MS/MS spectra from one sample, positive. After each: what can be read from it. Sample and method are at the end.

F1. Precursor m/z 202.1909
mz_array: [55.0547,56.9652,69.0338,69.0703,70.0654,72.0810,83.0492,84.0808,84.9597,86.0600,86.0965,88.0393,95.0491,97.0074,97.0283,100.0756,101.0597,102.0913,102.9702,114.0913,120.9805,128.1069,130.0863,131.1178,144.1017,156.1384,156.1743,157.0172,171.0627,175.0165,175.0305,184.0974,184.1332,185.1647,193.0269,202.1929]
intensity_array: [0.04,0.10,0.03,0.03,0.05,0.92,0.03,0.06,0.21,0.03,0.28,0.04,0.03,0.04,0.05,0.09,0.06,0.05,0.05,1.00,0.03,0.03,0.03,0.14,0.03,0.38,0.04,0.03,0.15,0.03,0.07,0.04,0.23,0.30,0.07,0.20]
annotation: [null,null,null,null,"C4H8N+","C4H10N+",null,"C5H10N+",null,null,"C5H12N+",null,null,null,null,"C5H10NO+",null,"C5H12NO+",null,"C6H12NO+",null,null,null,"C6H15N2O+",null,"C9H18NO+",null,null,null,null,null,null,null,"C10H21N2O+",null,"C10H24N3O+ (precursor)"]
-> Likely formula C10H23N3O ([M+H]+, ion C10H24N3O+). It comes off at 0.5 min.
Structure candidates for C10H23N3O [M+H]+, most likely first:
  N-[4-(4-aminobutylamino)butyl]acetamide, CC(=O)NCCCCNCCCCN, p=11%
  N-[3-(4-aminobutylamino)propyl]propanamide, CCC(=O)NCCCNCCCCN (in silico), p=3%
  none of these, p=86%

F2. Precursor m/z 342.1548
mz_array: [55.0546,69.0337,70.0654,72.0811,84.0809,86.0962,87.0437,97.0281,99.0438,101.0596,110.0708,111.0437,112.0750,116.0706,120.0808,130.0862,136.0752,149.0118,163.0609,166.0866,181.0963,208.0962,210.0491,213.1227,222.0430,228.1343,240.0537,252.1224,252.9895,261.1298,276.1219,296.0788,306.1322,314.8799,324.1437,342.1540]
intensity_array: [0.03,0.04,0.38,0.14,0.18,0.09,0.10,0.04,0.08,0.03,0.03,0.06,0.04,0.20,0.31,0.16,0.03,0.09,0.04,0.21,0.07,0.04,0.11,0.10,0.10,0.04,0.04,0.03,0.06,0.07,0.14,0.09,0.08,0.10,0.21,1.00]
annotation: ["C4H7+","C4H5O+","C4H8N+","C4H10N+","C5H10N+","C5H12N+","C4H7O2+","C5H5O2+","C5H7O2+","C5H9O2+",null,"C6H7O2+","C6H10NO+","C5H10NO2+","C8H10N+","C6H12NO2+","C8H10NO+",null,"C6H11O5+","C9H12NO2+",null,"C11H14NO3+",null,null,null,null,null,"C13H18NO4+",null,null,"C15H18NO4+",null,"C16H20NO5+",null,"C16H22NO6+","C16H24NO7+ (precursor)"]
-> Best ion formula, uncertain: C16H24NO7+. It comes off at 0.5 min.

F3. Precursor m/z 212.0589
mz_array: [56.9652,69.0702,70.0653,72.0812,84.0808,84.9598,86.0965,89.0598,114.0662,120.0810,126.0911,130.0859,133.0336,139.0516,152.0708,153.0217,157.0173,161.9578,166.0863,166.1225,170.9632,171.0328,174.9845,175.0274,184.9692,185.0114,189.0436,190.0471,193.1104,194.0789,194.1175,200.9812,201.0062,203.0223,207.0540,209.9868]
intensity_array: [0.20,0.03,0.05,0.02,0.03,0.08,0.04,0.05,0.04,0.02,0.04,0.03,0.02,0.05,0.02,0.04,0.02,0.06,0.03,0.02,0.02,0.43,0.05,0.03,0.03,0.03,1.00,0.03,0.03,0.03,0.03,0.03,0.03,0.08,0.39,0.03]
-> No confident match or formula. It comes off at 0.6 min.

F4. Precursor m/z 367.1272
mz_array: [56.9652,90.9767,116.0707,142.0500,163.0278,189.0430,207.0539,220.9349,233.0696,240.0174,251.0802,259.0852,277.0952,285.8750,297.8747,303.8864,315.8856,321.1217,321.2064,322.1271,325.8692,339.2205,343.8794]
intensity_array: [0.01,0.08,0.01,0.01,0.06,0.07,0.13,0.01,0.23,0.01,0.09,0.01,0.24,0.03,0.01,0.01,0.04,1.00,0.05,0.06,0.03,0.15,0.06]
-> Unassigned. It comes off at 1.1 min.

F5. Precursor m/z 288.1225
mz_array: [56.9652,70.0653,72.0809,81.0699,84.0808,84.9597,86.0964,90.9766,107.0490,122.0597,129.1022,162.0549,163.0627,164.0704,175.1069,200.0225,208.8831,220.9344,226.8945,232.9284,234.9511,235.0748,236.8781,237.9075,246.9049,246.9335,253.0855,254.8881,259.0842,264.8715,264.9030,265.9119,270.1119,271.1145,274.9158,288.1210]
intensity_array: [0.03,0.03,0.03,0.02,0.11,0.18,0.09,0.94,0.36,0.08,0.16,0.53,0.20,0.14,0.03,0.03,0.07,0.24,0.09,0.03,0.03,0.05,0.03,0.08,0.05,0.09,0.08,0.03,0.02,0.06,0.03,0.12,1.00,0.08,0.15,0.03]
annotation: [null,null,null,null,"C5H10N+",null,"C5H12N+",null,"C7H7O+","C7H8NO+",null,"C9H8NO2+","C9H9NO2+•","C9H10NO2+",null,null,null,null,null,null,null,"C16H11O2+",null,null,null,null,"C16H13O3+",null,null,null,null,null,"C16H16NO3+",null,null,"C16H18NO4+ (precursor)"]
-> Composition C16H18NO4+; not identified further. It comes off at 1.2 min.
Structure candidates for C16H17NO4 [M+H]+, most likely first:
  Noroxymorphone, O=C1CCC2(O)C3Cc4ccc(O)c5c4C2(CCN3)C1O5, p=33%
  Hamayne, OC1C=CC23c4cc5c(cc4CN(CC2O)C3C1)OCO5, p=5%
  none of these, p=62%

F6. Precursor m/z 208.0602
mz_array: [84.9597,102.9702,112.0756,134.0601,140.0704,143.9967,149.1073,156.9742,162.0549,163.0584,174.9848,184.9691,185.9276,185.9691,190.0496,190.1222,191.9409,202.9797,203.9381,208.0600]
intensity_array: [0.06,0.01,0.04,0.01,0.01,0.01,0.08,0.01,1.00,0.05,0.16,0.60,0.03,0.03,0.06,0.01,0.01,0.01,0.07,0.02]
annotation: [null,null,null,null,null,null,null,null,"C9H8NO2+",null,null,null,null,null,"C10H8NO3+",null,null,null,null,"C10H10NO4+ (precursor)"]
-> Likely formula C10H9NO4 ([M+H]+, ion C10H10NO4+). It comes off at 1.3 min.
Structure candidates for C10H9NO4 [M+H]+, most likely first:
  2-(6-hydroxy-2-oxo-1,3-dihydroindol-3-yl)acetic acid, O=C(O)CC1C(=O)Nc2cc(O)ccc21, p=15%
  2-(5-hydroxy-2-oxo-1,3-dihydroindol-3-yl)acetic acid, O=C(O)CC1C(=O)Nc2ccc(O)cc21 (in silico), p=7%
  2-(7-hydroxy-2-oxo-1,3-dihydroindol-3-yl)acetic acid, O=C(O)CC1C(=O)Nc2c(O)cccc21, p=4%
  none of these, p=74%

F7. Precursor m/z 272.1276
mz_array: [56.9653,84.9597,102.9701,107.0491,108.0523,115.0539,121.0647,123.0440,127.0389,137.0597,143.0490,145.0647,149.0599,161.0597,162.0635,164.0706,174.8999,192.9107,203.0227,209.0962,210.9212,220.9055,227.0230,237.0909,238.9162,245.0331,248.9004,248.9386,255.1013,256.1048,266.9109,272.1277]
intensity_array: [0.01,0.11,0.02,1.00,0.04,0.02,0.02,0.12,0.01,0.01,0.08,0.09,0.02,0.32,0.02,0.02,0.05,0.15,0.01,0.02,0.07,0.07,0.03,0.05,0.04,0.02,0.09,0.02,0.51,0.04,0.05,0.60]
annotation: [null,null,null,"C7H7O+",null,"C9H7+","C8H9O+","C7H7O2+",null,"C8H9O2+","C10H7O+","C10H9O+","C9H9O2+","C10H9O2+",null,"C9H10NO2+",null,null,null,"C15H13O+",null,null,null,"C16H13O2+",null,null,null,null,"C16H15O3+",null,null,"C16H18NO3+ (precursor)"]
-> [M+H]+ of C16H17NO3. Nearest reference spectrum Higenamine, c1(O)cc2c(cc1O)C(Cc1ccc(O)cc1)NCC2; the fit is partial, so an isomer is as likely. It comes off at 1.3 min.

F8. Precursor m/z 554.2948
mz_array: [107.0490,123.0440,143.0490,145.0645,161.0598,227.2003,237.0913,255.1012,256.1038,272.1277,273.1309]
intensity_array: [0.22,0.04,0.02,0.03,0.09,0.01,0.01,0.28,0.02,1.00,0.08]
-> No confident match or formula. It comes off at 1.4 min.

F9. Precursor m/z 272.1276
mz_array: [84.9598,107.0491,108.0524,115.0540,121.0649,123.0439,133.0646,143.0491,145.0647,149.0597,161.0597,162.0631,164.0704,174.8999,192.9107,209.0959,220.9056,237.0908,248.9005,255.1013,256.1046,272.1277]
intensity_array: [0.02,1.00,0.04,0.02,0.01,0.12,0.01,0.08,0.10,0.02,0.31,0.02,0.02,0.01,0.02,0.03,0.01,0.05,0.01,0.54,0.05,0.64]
annotation: [null,"C7H7O+ hydroxybenzyl",null,"C9H7+","C8H9O+","C7H7O2+","C9H9O+","C10H7O+","C10H9O+","C9H9O2+","C10H9O2+",null,"C9H10NO2+ from *C1NCCc2cc(O)c(O)cc21",null,null,"C15H13O+",null,"C16H13O2+",null,"C16H15O3+",null,"C16H18NO3+ (precursor)"]
-> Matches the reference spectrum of Higenamine. Formula C16H17NO3, ion [M+H]+, structure Oc1ccc(CC2NCCc3cc(O)c(O)cc32)cc1. It comes off at 1.8 min.

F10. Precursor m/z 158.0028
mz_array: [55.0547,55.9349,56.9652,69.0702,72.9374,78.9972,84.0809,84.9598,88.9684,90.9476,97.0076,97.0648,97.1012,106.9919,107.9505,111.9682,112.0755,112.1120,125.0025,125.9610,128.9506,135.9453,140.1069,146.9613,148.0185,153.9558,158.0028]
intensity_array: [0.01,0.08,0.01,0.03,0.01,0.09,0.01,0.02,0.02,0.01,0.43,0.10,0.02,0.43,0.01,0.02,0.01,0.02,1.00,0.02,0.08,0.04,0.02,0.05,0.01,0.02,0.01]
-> No confident match or formula. It comes off at 1.8 min.

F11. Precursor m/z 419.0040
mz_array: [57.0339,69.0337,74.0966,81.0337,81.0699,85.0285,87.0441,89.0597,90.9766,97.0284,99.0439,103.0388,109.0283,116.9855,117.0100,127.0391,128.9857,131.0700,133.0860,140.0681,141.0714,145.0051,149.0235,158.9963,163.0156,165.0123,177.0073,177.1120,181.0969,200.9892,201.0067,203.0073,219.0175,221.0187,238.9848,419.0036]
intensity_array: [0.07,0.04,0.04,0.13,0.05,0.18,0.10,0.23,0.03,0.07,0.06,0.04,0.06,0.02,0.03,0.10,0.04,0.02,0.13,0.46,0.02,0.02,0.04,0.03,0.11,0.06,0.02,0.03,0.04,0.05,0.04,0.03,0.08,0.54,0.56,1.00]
annotation: ["C3H5O+","C4H5O+",null,"C5H5O+","C6H9+","C4H5O2+","C4H7O2+","C4H9O2+",null,"C5H5O2+","C5H7O2+","C4H7O3+","C6H5O2+",null,"C5H6ClO+","C6H7O3+",null,null,null,null,null,null,"C8H5O3+",null,null,null,null,"C8H17O4+",null,null,null,"C6H9ClNaO4+",null,"C6H11ClNaO5+","C6H10Cl2NaO4+","C12H19Cl3NaO8+ (precursor)"]
-> Sucralose, OCC1OC(OC2(CCl)OC(CCl)C(O)C2O)C(O)C(O)C1Cl or a close isomer (C12H19Cl3O8, [M+Na]+). It comes off at 2.2 min.
Structure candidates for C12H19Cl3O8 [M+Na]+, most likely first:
  Sucralose, OCC1OC(OC2(CCl)OC(CCl)C(O)C2O)C(O)C(O)C1Cl, p=46%
  OCC1(OC2OC(CCl)C(Cl)C(O)C2O)OC(CCl)C(O)C1O, p=16%
  OC1C(CCl)OC(OC2(CCl)OC(CCl)C(O)C2O)C(O)C1O, p=15%
  OCC1OC(CCl)(OC2OC(CCl)C(Cl)C(O)C2O)C(O)C1O, p=13%
  CC1(OC2OC(CO)C(Cl)C(O)C2O)OC(C(Cl)Cl)C(O)C1O, p=4%
  none of these, p=6%

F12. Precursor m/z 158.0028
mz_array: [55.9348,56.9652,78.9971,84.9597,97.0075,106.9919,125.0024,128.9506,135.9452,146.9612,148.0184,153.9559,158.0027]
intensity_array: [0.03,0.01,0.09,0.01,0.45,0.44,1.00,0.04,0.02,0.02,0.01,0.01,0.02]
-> Unknown. It comes off at 2.3 min.

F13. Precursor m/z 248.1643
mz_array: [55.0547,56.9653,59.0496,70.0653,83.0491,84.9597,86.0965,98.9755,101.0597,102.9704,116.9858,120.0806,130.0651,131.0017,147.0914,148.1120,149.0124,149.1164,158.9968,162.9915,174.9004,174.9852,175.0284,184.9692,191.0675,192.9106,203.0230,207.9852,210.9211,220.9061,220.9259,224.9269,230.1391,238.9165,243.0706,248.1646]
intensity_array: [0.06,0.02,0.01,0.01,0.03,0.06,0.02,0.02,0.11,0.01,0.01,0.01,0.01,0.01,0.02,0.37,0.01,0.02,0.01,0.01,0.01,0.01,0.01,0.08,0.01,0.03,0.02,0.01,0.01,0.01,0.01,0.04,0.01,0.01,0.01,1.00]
annotation: ["C4H7+",null,null,null,"C5H7O+",null,"C5H12N+",null,"C5H9O2+",null,null,null,null,null,null,"C10H14N+",null,null,null,null,null,null,null,null,null,null,null,null,null,null,null,null,null,null,null,"C15H22NO2+ (precursor)"]
-> Composition C15H22NO2+; not identified further. It comes off at 2.5 min.

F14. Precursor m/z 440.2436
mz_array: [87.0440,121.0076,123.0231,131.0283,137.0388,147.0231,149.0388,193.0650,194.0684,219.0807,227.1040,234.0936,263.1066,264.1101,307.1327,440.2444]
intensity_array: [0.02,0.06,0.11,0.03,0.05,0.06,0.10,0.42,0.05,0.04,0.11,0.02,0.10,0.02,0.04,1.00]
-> Unknown. It comes off at 2.6 min.

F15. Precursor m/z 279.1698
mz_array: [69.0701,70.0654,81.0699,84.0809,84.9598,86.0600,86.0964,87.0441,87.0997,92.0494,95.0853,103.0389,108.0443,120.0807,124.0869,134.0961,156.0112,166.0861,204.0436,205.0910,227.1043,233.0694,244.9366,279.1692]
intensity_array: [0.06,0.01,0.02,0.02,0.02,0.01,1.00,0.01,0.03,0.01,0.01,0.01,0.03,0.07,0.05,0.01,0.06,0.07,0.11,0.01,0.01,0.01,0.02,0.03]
annotation: ["C5H9+",null,null,null,null,null,"C5H12N+",null,null,null,null,null,null,"C8H10N+",null,null,null,"C9H12NO2+",null,null,null,null,null,"C15H23N2O3+ (precursor)"]
-> Likely formula C15H22N2O3 ([M+H]+, ion C15H23N2O3+). It comes off at 2.7 min.
Structure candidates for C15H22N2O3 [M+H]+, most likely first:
  H-Ile-Phe, CCC(C)C(N)C(=O)NC(Cc1ccccc1)C(=O)O, p=16%
  H-Leu-Phe-OH, CC(C)CC(N)C(=O)NC(Cc1ccccc1)C(=O)O, p=12%
  none of these, p=72%

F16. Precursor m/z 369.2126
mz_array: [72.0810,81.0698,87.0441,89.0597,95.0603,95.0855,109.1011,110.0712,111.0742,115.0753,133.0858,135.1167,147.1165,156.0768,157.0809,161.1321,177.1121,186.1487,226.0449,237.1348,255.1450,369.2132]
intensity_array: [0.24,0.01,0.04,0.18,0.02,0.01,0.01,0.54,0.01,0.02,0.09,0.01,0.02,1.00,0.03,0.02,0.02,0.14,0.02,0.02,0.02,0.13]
annotation: ["C4H10N+",null,"C4H7O2+",null,null,null,null,"C5H8N3+",null,null,null,null,null,"C6H10N3O2+",null,null,null,"C10H20NO2+",null,null,null,"C17H29N4O5+ (precursor)"]
-> Likely formula C17H28N4O5 ([M+H]+, ion C17H29N4O5+). It comes off at 2.7 min.

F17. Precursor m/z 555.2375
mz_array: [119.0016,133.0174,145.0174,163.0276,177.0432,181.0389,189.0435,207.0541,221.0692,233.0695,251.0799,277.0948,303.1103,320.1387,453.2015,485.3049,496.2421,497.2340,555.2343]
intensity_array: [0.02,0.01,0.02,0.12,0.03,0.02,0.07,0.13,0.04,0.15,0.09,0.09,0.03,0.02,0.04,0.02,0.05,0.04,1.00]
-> No annotation. It comes off at 2.9 min.

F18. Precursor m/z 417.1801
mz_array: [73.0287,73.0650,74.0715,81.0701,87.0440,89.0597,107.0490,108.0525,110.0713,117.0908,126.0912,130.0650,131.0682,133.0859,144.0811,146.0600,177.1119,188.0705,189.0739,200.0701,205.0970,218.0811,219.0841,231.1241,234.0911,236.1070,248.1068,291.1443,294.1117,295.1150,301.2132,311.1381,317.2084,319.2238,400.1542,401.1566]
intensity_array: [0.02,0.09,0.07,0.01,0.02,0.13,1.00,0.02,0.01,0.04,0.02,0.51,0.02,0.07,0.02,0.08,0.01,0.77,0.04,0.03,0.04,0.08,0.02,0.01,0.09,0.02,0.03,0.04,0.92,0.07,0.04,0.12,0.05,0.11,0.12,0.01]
annotation: [null,"C4H9O+",null,null,null,null,"C7H7O+",null,null,"C6H13O2+",null,"C9H8N+",null,null,null,"C9H8NO+",null,"C11H10NO2+",null,null,"C11H13N2O2+","C12H12NO3+",null,null,"C16H12NO+",null,null,null,"C18H16NO3+",null,null,"C18H19N2O3+",null,null,"C25H22NO4+",null]
-> Likely formula C25H24N2O4 ([M+H]+, ion C25H25N2O4+). It comes off at 3.7 min.

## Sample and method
Sample origin: Homo sapiens
Mass spectrometer: Q Exactive
Study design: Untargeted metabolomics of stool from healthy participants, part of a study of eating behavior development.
Run details: material: stool; method: C18 RP-UHPLC, Q Exactive, positive mode; clinical group: healthy; extract: ethanol-water (9:1)
Dataset: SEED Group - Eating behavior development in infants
